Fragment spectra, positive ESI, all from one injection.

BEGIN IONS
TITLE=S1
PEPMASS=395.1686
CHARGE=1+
70.0652 444 C4H8N+
84.0809 691 C5H10N+
110.0714 904 C5H8N3+
128.0708 204 C6H10NO2+
129.1024 271 C6H13N2O+
130.0864 197 C6H12NO2+
147.0766 196 C5H11N2O3+
176.0822 340 C9H10N3O+
221.1037 999 C10H13N4O2+
249.0986 854 C11H13N4O3+
END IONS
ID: C16H23N6O6+ fits the precursor and fragments; [M+H]+ of C16H22N6O6. Structure not assigned. Retention 1.1 min.

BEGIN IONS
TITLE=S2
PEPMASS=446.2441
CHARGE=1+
70.0652 402 C4H8N+
84.0808 213 C5H10N+
129.1024 257 C6H13N2O+
130.0686 77 C6H12NS+
130.0864 109 C6H12NO2+
147.1130 245 C6H15N2O2+
175.0903 110 C7H15N2OS+
226.1555 225 C11H20N3O2+
244.1659 999 C11H22N3O3+
446.2433 120 C19H36N5O5S+ (precursor)
END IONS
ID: C19H36N5O5S+; most likely C19H35N5O5S as [M+H]+. No structure assigned. Class: Polypeptides. (p = 0.99). Retention 1.1 min.
Candidates for C19H35N5O5S [M+H]+, with the chance of each: CSCCC(N)C(=O)NC(C)C(=O)N1CCCC1C(=O)NC(CCCCN)C(=O)O (in silico) (0.23); other (0.77)

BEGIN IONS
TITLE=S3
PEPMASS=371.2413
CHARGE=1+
70.0652 999 C4H8N+
84.0808 196 C5H10N+
86.0965 104 C5H12N+
110.0714 166 C5H8N3+
112.0870 177 C5H10N3+
129.1024 136
157.1087 190 C6H13N4O+
175.1194 223 C6H15N4O2+
215.1395 247 C10H19N2O3+
371.2409 180 C16H31N6O4+ (precursor)
END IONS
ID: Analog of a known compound (CCC(C)C(N)C(=O)N1CCCC1C(=O)NC(CCCN=C(N)N)C(=O)O); mass difference -14.0157, -CH2. That gives C16H30N6O4 ([M+H]+). The scaffold is a hypothesis. Retention 1.1 min.

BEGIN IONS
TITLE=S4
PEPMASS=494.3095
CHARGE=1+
70.0651 563 C4H8N+
110.0713 633 C5H8N3+
129.1023 899 C6H13N2O+
156.0769 999 C6H10N3O2+
183.1495 859 C10H19N2O+
235.1194 862 C11H15N4O2+
330.1929 579 C17H24N5O2+
357.2500 288 C17H33N4O4+
476.2982 298 C23H38N7O4+
494.3086 336 C23H40N7O5+ (precursor)
END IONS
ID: C23H40N7O5+; most likely C23H39N7O5 as [M+H]+. No structure assigned. (p = 1.00). Retention 1.0 min.

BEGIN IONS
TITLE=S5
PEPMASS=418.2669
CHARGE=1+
70.0652 271 C4H8N+
84.0809 551 C5H10N+
86.0965 327 C5H12N+
110.0714 245 C5H8N3+
129.1024 999 C6H13N2O+
130.0864 142 C6H12NO2+
143.1181 121 C7H15N2O+
147.1130 175 C6H15N2O2+
156.0770 189 C6H10N3O2+
175.1194 126 C6H15N4O2+
END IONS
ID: C18H36N5O6+; most likely C18H35N5O6 as [M+H]+. No structure assigned. Class: Polypeptides. (p = 0.90). Retention 1.1 min.

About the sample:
Species: Escherichia coli
Acquired on: Orbitrap ID-X
Medium: LB
Extract: XAD resin
Method: Orbitrap ID-X LC-MS/MS
Project: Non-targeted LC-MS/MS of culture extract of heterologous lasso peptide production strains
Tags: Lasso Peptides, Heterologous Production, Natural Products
